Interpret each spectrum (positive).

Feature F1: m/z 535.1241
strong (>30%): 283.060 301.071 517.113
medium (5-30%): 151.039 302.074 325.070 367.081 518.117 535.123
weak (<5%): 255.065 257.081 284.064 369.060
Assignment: C28H23O11+; most likely C28H22O11 as [M+H]+. No structure assigned. RT 4.9 min.
Annotated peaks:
- m/z 535.123 C28H23O11+ (precursor)
- m/z 517.113 C28H21O10+ (loss of H2O)
- m/z 369.060 C19H13O8+
- m/z 367.081 C20H15O7+
- m/z 325.070 C18H13O6+
- m/z 301.071 C16H13O6+
- m/z 283.060 C16H11O5+
- m/z 151.039 C8H7O3+

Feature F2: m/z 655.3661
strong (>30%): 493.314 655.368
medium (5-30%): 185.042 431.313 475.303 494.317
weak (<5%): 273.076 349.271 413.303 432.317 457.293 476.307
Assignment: C32H56NaO12+; most likely C32H56O12 as [M+Na]+. No structure assigned. Class: Prenol lipids. RT 5.0 min.
Annotated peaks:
- m/z 655.368 C32H56NaO12+ (precursor)
- m/z 493.314 C26H46NaO7+
- m/z 475.303 C26H44NaO6+
- m/z 431.313 C25H44NaO4+
- m/z 413.303 C25H42NaO3+
- m/z 185.042 C6H10NaO5+

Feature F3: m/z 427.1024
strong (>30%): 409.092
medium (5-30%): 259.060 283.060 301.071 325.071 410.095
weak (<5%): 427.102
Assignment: Composition C22H19O9+; not identified further. RT 4.8 min.
Annotated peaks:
- m/z 427.102 C22H19O9+ (precursor)
- m/z 409.092 C22H17O8+ (loss of H2O)
- m/z 325.071 C18H13O6+
- m/z 301.071 C16H13O6+
- m/z 283.060 C16H11O5+
- m/z 259.060 C14H11O5+

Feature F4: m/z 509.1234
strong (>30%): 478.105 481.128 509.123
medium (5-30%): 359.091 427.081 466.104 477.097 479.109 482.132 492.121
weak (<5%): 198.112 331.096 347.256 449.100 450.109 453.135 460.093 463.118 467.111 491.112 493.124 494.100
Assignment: Composition C30H21O8+; not identified further. RT 5.5 min.
Annotated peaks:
- m/z 509.123 C30H21O8+ (precursor)
- m/z 492.121 C30H20O7+•
- m/z 491.112 C30H19O7+ (loss of H2O)
- m/z 481.128 C29H21O7+ (loss of CO)
- m/z 478.105 C29H18O7+•
- m/z 477.097 C29H17O7+ (loss of CH4O)
- m/z 466.104 C28H18O7+•
- m/z 463.118 C29H19O6+ (loss of CH2O2)
- m/z 453.135 C28H21O6+ (loss of C2O2)
- m/z 427.081 C25H15O7+ (loss of C5H6O)
- m/z 359.091 C22H15O5+
- m/z 331.096 C21H15O4+

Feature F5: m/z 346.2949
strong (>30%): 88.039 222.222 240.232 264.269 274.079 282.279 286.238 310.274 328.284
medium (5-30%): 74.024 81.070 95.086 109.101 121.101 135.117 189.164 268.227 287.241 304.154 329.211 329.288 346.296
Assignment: C19H40NO4+; most likely C19H39NO4 as [M+H]+. No structure assigned. RT 5.0 min.
Annotated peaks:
- m/z 346.296 C19H40NO4+ (precursor)
- m/z 328.284 C19H38NO3+ (loss of H2O)
- m/z 310.274 C19H36NO2+ (loss of 2 H2O)
- m/z 286.238 C16H32NO3+ (loss of C3H8O)
- m/z 282.279 C18H36NO+ (loss of CH2O2 + H2O)
- m/z 268.227 C16H30NO2+ (loss of C3H10O2)
- m/z 264.269 C18H34N+ (loss of CH6O4)
- m/z 240.232 C15H30NO+
- m/z 189.164 C14H21+
- m/z 135.117 C10H15+
- m/z 121.101 C9H13+
- m/z 109.101 C8H13+
- m/z 95.086 C7H11+
- m/z 88.039 C3H6NO2+
- m/z 81.070 C6H9+
- m/z 74.024 C2H4NO2+

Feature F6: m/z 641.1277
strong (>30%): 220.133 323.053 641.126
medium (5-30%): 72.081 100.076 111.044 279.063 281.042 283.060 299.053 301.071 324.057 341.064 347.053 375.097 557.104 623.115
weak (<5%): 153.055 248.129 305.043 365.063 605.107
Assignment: Level 4: C23H27F2N2O17+. RT 4.9 min.
Annotated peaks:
- m/z 641.126 C23H27F2N2O17+ (precursor)
- m/z 623.115 C23H25F2N2O16+ (loss of H2O)
- m/z 605.107 C23H23F2N2O15+ (loss of 2 H2O)
- m/z 557.104 C22H22FN2O14+ (loss of CH5FO3)
- m/z 375.097 C21H15N2O5+
- m/z 305.043 C7H11F2N2O9+
- m/z 301.071 C16H13O6+
- m/z 283.060 C16H11O5+
- m/z 220.133 C13H18NO2+
- m/z 111.044 C6H7O2+
- m/z 100.076 C5H10NO+
- m/z 72.081 C4H10N+

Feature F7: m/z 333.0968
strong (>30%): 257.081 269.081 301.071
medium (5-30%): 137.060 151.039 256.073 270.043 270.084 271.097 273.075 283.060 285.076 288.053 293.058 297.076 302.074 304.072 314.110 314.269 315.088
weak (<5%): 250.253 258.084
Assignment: C17H17O7+; most likely C17H16O7 as [M+H]+. No structure assigned. RT 5.0 min.
Annotated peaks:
- m/z 301.071 C16H13O6+ (loss of CH4O)
- m/z 297.076 C17H13O5+ (loss of 2 H2O)
- m/z 285.076 C16H13O5+ (loss of CH4O2)
- m/z 283.060 C16H11O5+ (loss of CH6O2)
- m/z 273.075 C15H13O5+ (loss of C2H4O2)
- m/z 271.097 C16H15O4+ (loss of CH2O3)
- m/z 269.081 C16H13O4+ (loss of CH2O2 + H2O)
- m/z 257.081 C15H13O4+ (loss of C2H4O3)
- m/z 256.073 C15H12O4+•
- m/z 151.039 C8H7O3+
- m/z 137.060 C8H9O2+

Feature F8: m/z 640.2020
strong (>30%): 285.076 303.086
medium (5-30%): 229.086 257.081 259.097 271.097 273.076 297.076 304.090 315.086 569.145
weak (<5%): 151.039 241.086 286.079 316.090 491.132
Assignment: C32H34NO13+; most likely C32H30O13 as [M+NH4]+. No structure assigned. RT 5.5 min.
Annotated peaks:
- m/z 569.145 C32H25O10+ (loss of H9NO3)
- m/z 315.086 C17H15O6+
- m/z 303.086 C16H15O6+
- m/z 297.076 C17H13O5+
- m/z 285.076 C16H13O5+
- m/z 273.076 C15H13O5+
- m/z 271.097 C16H15O4+
- m/z 259.097 C15H15O4+
- m/z 257.081 C15H13O4+
- m/z 229.086 C14H13O3+

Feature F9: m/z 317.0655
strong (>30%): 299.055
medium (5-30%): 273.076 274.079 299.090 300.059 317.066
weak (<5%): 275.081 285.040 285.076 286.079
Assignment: Composition C16H13O7+; not identified further. RT 4.8 min.
Annotated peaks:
- m/z 317.066 C16H13O7+ (precursor)
- m/z 299.055 C16H11O6+ (loss of H2O)
- m/z 285.040 C15H9O6+ (loss of CH4O)
- m/z 273.076 C15H13O5+ (loss of CO2)

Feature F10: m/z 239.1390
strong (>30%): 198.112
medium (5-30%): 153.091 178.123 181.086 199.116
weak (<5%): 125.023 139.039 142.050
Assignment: Best ion formula, uncertain: C12H19N2O3+. RT 4.8 min.
Annotated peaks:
- m/z 198.112 C10H16NO3+ (loss of C2H3N)
- m/z 181.086 C10H13O3+ (loss of C2H6N2)
- m/z 178.123 C11H16NO+ (loss of CH3NO2)
- m/z 153.091 C9H13O2+ (loss of C3H6N2O)

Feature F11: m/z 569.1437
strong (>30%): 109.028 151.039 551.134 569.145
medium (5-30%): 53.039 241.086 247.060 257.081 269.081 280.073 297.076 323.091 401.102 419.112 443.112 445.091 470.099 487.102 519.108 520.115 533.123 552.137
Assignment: C32H25O10+; most likely C32H24O10 as [M+H]+. No structure assigned. RT 5.0 min.
Annotated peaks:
- m/z 569.145 C32H25O10+ (precursor)
- m/z 551.134 C32H23O9+ (loss of H2O)
- m/z 533.123 C32H21O8+ (loss of 2 H2O)
- m/z 519.108 C31H19O8+ (loss of CH6O2)
- m/z 487.102 C27H19O9+ (loss of C5H6O)
- m/z 445.091 C25H17O8+
- m/z 443.112 C26H19O7+
- m/z 419.112 C24H19O7+
- m/z 401.102 C24H17O6+
- m/z 323.091 C19H15O5+
- m/z 297.076 C17H13O5+
- m/z 269.081 C16H13O4+
- m/z 257.081 C15H13O4+
- m/z 247.060 C13H11O5+
- m/z 241.086 C15H13O3+
- m/z 151.039 C8H7O3+
- m/z 109.028 C6H5O2+
- m/z 53.039 C4H5+
Possible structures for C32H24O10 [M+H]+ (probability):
- Ascomindone C, COc1cc2c(c(C3=C(c4c(O)cc(C)cc4O)c4c(O)cc(OC)cc4C3=O)c1)Oc1cc(C)cc(O)c1C(=O)O2: 10%
- other: 90%

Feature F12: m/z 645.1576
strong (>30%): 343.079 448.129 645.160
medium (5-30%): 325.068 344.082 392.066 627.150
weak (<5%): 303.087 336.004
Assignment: C32H30NaO13+; most likely C32H30O13 as [M+Na]+. No structure assigned. Another ion of the same compound would help confirm this. RT 5.5 min.
Annotated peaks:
- m/z 645.160 C32H30NaO13+ (precursor)
- m/z 448.129 C27H21NaO5+•
- m/z 392.066 C23H13NaO5+•
- m/z 343.079 C16H16NaO7+
- m/z 325.068 C16H14NaO6+

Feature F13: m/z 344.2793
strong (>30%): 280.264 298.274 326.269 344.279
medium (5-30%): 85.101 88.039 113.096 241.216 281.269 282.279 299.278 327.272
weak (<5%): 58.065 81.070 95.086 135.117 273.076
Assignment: Composition C19H38NO4+; not identified further. RT 5.1 min.
Annotated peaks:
- m/z 344.279 C19H38NO4+ (precursor)
- m/z 326.269 C19H36NO3+ (loss of H2O)
- m/z 298.274 C18H36NO2+ (loss of CH2O2)
- m/z 282.279 C18H36NO+ (loss of CH2O3)
- m/z 280.264 C18H34NO+ (loss of CH2O2 + H2O)
- m/z 241.216 C15H29O2+
- m/z 113.096 C7H13O+
- m/z 95.086 C7H11+
- m/z 88.039 C3H6NO2+
- m/z 85.101 C6H13+
- m/z 58.065 C3H8N+

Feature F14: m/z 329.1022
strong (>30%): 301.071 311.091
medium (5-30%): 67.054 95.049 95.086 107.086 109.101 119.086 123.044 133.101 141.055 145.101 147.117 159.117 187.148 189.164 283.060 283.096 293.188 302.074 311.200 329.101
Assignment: Composition C18H17O6+; not identified further. RT 5.6 min.
Annotated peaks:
- m/z 329.101 C18H17O6+ (precursor)
- m/z 311.091 C18H15O5+ (loss of H2O)
- m/z 301.071 C16H13O6+ (loss of C2H4)
- m/z 283.096 C17H15O4+ (loss of CH2O2)
- m/z 283.060 C16H11O5+ (loss of C2H6O)
- m/z 145.101 C11H13+
- m/z 141.055 C7H9O3+
- m/z 133.101 C10H13+
- m/z 123.044 C7H7O2+
- m/z 119.086 C9H11+
- m/z 107.086 C8H11+
- m/z 95.086 C7H11+
- m/z 95.049 C6H7O+
- m/z 67.054 C5H7+

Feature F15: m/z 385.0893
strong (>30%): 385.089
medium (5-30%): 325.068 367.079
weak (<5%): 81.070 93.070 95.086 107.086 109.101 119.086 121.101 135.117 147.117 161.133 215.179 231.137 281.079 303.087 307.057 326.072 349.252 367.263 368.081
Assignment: C18H18NaO8+; most likely C18H18O8 as [M+Na]+. No structure assigned. RT 4.9 min.
Annotated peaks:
- m/z 385.089 C18H18NaO8+ (precursor)
- m/z 367.079 C18H16NaO7+ (loss of H2O)
- m/z 325.068 C16H14NaO6+ (loss of C2H4O2)
- m/z 307.057 C16H12NaO5+ (loss of C2H6O3)
- m/z 303.087 C16H15O6+ (loss of C2H3NaO2)
- m/z 281.079 C15H14NaO4+
- m/z 147.117 C11H15+
- m/z 135.117 C10H15+
- m/z 121.101 C9H13+
- m/z 119.086 C9H11+
- m/z 109.101 C8H13+
- m/z 107.086 C8H11+
- m/z 95.086 C7H11+
- m/z 93.070 C7H9+
- m/z 81.070 C6H9+
Possible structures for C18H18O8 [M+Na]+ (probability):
- COc1cc(O)c(Oc2cc(C)cc(O)c2C(=O)O)c(COC(C)=O)c1 (in silico): 11%
- other: 89%

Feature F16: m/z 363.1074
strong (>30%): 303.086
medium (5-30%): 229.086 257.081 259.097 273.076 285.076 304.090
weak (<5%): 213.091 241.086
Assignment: C18H19O8+; most likely C18H18O8 as [M+H]+. No structure assigned. RT 4.9 min.
Annotated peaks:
- m/z 303.086 C16H15O6+ (loss of C2H4O2)
- m/z 285.076 C16H13O5+ (loss of C2H6O3)
- m/z 273.076 C15H13O5+ (loss of C3H6O3)
- m/z 259.097 C15H15O4+
- m/z 257.081 C15H13O4+
- m/z 229.086 C14H13O3+
- m/z 213.091 C14H13O2+
Possible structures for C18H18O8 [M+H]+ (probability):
- COc1cc(O)c(Oc2cc(C)cc(O)c2C(=O)O)c(COC(C)=O)c1 (in silico): 9%
- COc1cc(O)c(Oc2cc(C)cc(OC(C)=O)c2C(=O)O)c(CO)c1 (in silico): 5%
- other: 86%

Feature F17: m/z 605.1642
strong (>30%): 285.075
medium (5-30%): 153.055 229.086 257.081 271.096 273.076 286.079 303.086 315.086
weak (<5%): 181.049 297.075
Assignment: Composition C32H29O12+; not identified further. RT 5.0 min.
Annotated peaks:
- m/z 315.086 C17H15O6+
- m/z 303.086 C16H15O6+
- m/z 297.075 C17H13O5+
- m/z 285.075 C16H13O5+
- m/z 273.076 C15H13O5+
- m/z 271.096 C16H15O4+
- m/z 257.081 C15H13O4+
- m/z 229.086 C14H13O3+
- m/z 153.055 C8H9O3+

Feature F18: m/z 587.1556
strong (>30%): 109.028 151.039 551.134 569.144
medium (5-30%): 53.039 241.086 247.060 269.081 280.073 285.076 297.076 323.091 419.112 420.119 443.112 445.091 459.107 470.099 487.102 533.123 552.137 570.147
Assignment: Composition C32H27O11+; not identified further. RT 5.0 min.
Annotated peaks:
- m/z 569.144 C32H25O10+ (loss of H2O)
- m/z 551.134 C32H23O9+ (loss of 2 H2O)
- m/z 533.123 C32H21O8+ (loss of 3 H2O)
- m/z 487.102 C27H19O9+
- m/z 459.107 C26H19O8+
- m/z 445.091 C25H17O8+
- m/z 443.112 C26H19O7+
- m/z 419.112 C24H19O7+
- m/z 323.091 C19H15O5+
- m/z 297.076 C17H13O5+
- m/z 285.076 C16H13O5+
- m/z 269.081 C16H13O4+
- m/z 247.060 C13H11O5+
- m/z 241.086 C15H13O3+
- m/z 151.039 C8H7O3+
- m/z 109.028 C6H5O2+
- m/z 53.039 C4H5+

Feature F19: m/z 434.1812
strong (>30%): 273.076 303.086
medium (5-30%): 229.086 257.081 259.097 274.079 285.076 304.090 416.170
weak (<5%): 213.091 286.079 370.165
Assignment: C22H28NO8+; most likely C22H27NO8 as [M+H]+. No structure assigned. RT 5.1 min.
Annotated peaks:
- m/z 416.170 C22H26NO7+ (loss of H2O)
- m/z 370.165 C21H24NO5+ (loss of CH2O2 + H2O)
- m/z 303.086 C16H15O6+
- m/z 285.076 C16H13O5+
- m/z 273.076 C15H13O5+
- m/z 259.097 C15H15O4+
- m/z 257.081 C15H13O4+
- m/z 229.086 C14H13O3+

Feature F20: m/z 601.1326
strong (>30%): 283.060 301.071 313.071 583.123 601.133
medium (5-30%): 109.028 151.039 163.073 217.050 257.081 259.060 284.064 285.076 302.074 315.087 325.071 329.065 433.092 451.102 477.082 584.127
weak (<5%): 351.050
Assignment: Composition C32H25O12+; not identified further. RT 5.1 min.
Annotated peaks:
- m/z 601.133 C32H25O12+ (precursor)
- m/z 583.123 C32H23O11+ (loss of H2O)
- m/z 477.082 C25H17O10+
- m/z 451.102 C24H19O9+
- m/z 433.092 C24H17O8+
- m/z 351.050 C19H11O7+
- m/z 329.065 C17H13O7+
- m/z 325.071 C18H13O6+
- m/z 315.087 C17H15O6+
- m/z 313.071 C17H13O6+
- m/z 301.071 C16H13O6+
- m/z 285.076 C16H13O5+
- m/z 283.060 C16H11O5+
- m/z 259.060 C14H11O5+
- m/z 257.081 C15H13O4+
- m/z 217.050 C12H9O4+
- m/z 151.039 C8H7O3+
- m/z 109.028 C6H5O2+

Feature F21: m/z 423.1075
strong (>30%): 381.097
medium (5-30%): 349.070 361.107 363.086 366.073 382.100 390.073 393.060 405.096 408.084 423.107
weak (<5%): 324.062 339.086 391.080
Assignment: Composition C23H19O8+; not identified further. RT 4.9 min.
Annotated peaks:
- m/z 423.107 C23H19O8+ (precursor)
- m/z 405.096 C23H17O7+ (loss of H2O)
- m/z 393.060 C21H13O8+ (loss of C2H6)
- m/z 391.080 C22H15O7+ (loss of CH4O)
- m/z 381.097 C21H17O7+ (loss of C2H2O)
- m/z 366.073 C20H14O7+•
- m/z 363.086 C21H15O6+ (loss of C2H4O2)
- m/z 361.107 C22H17O5+ (loss of CH2O3)
- m/z 349.070 C20H13O6+ (loss of C3H6O2)

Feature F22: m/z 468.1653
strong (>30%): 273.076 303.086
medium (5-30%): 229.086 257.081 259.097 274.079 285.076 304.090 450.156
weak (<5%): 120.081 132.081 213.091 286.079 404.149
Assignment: C25H26NO8+; most likely C25H25NO8 as [M+H]+. No structure assigned. RT 5.0 min.
Annotated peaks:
- m/z 450.156 C25H24NO7+ (loss of H2O)
- m/z 303.086 C16H15O6+
- m/z 285.076 C16H13O5+
- m/z 273.076 C15H13O5+
- m/z 259.097 C15H15O4+
- m/z 257.081 C15H13O4+
- m/z 229.086 C14H13O3+

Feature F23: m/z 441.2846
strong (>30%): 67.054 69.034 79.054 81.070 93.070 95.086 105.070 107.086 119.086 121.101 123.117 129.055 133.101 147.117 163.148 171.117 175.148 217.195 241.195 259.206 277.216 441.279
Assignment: C24H41O7+; most likely C24H40O7 as [M+H]+. No structure assigned. RT 4.8 min.
Annotated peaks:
- m/z 277.216 C18H29O2+
- m/z 259.206 C18H27O+
- m/z 241.195 C18H25+
- m/z 217.195 C16H25+
- m/z 175.148 C13H19+
- m/z 171.117 C13H15+
- m/z 163.148 C12H19+
- m/z 147.117 C11H15+
- m/z 133.101 C10H13+
- m/z 129.055 C6H9O3+
- m/z 123.117 C9H15+
- m/z 121.101 C9H13+
- m/z 119.086 C9H11+
- m/z 107.086 C8H11+
- m/z 105.070 C8H9+
- m/z 95.086 C7H11+
- m/z 93.070 C7H9+
- m/z 81.070 C6H9+
- m/z 79.054 C6H7+
- m/z 69.034 C4H5O+
- m/z 67.054 C5H7+

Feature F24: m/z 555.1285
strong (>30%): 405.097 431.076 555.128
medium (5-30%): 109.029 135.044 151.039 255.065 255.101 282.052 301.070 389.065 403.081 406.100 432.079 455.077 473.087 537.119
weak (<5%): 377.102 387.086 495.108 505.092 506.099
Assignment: Composition C31H23O10+; not identified further. RT 5.4 min.
Annotated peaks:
- m/z 555.128 C31H23O10+ (precursor)
- m/z 537.119 C31H21O9+ (loss of H2O)
- m/z 505.092 C30H17O8+ (loss of CH6O2)
- m/z 495.108 C29H19O8+ (loss of C2H4O2)
- m/z 473.087 C26H17O9+ (loss of C5H6O)
- m/z 455.077 C26H15O8+
- m/z 431.076 C24H15O8+
- m/z 405.097 C23H17O7+
- m/z 403.081 C23H15O7+
- m/z 389.065 C22H13O7+
- m/z 387.086 C23H15O6+
- m/z 377.102 C22H17O6+
- m/z 301.070 C16H13O6+
- m/z 282.052 C16H10O5+•
- m/z 255.101 C16H15O3+
- m/z 255.065 C15H11O4+
- m/z 151.039 C8H7O3+
- m/z 135.044 C8H7O2+
- m/z 109.029 C6H5O2+

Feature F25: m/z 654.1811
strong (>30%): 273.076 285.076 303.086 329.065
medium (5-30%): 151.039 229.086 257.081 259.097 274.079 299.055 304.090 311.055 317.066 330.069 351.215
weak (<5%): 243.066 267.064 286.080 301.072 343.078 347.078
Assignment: C32H32NO14+; most likely C32H28O14 as [M+NH4]+. No structure assigned. RT 5.4 min.
Annotated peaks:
- m/z 329.065 C17H13O7+
- m/z 317.066 C16H13O7+
- m/z 311.055 C17H11O6+
- m/z 303.086 C16H15O6+
- m/z 299.055 C16H11O6+
- m/z 285.076 C16H13O5+
- m/z 273.076 C15H13O5+
- m/z 267.064 C16H11O4+
- m/z 259.097 C15H15O4+
- m/z 257.081 C15H13O4+
- m/z 243.066 C14H11O4+
- m/z 229.086 C14H13O3+
- m/z 151.039 C8H7O3+

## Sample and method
Organism: Alternaria
Instrument: Q Exactive
Time: 3 weeks
Material: fungal culture extract
Method: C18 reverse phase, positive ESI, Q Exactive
Extract: ethyl acetate
Data set: Chemical and Genetic Fungal Diversity
Repository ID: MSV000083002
